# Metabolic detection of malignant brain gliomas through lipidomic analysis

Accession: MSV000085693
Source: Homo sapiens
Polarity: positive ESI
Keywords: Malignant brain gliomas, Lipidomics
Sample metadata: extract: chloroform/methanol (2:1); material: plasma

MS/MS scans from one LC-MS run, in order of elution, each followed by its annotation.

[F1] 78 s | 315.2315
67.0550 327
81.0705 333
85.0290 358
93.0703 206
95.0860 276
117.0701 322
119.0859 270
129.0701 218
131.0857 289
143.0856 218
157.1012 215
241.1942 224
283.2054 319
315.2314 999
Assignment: The ion is C21H31O2+.
Annotated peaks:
m/z 315.2314 precursor
m/z 283.2054 C20H27O+ (CH4O lost)
m/z 157.1012 C12H13+ (C9H18O2 lost)
m/z 143.0856 C11H11+ (C10H20O2 lost)
m/z 131.0857 C10H11+ (C11H20O2 lost)
m/z 129.0701 C10H9+ (C11H22O2 lost)
m/z 119.0859 C9H11+ (C12H20O2 lost)
m/z 117.0701 C9H9+ (C12H22O2 lost)
m/z 95.0860 C7H11+
m/z 93.0703 C7H9+
m/z 85.0290 C4H5O2+
m/z 81.0705 C6H9+
m/z 67.0550 C5H7+

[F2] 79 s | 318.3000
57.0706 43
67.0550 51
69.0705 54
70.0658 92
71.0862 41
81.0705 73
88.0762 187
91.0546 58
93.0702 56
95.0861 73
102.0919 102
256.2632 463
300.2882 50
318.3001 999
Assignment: The ion is C18H40NO3+.
Annotated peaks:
m/z 318.3001 precursor
m/z 256.2632 C16H34NO+ (C2H6O2 lost)
m/z 95.0861 C7H11+
m/z 93.0702 C7H9+
m/z 91.0546 C7H7+
m/z 81.0705 C6H9+
m/z 71.0862 C5H11+
m/z 69.0705 C5H9+
m/z 67.0550 C5H7+
m/z 57.0706 C4H9+

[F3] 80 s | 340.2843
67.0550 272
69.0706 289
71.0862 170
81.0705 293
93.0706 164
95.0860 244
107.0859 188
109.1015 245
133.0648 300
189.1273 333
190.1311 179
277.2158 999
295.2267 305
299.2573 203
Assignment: The ion is C20H38NO3+.
Annotated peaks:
m/z 299.2573 C18H35O3+ (C2H3N lost)
m/z 295.2267 C18H31O3+ (C2H7N lost)
m/z 277.2158 C18H29O2+ (C2H9NO lost)
m/z 133.0648 C9H9O+
m/z 109.1015 C8H13+
m/z 107.0859 C8H11+
m/z 95.0860 C7H11+
m/z 93.0706 C7H9+
m/z 81.0705 C6H9+
m/z 71.0862 C5H11+
m/z 69.0706 C5H9+
m/z 67.0550 C5H7+
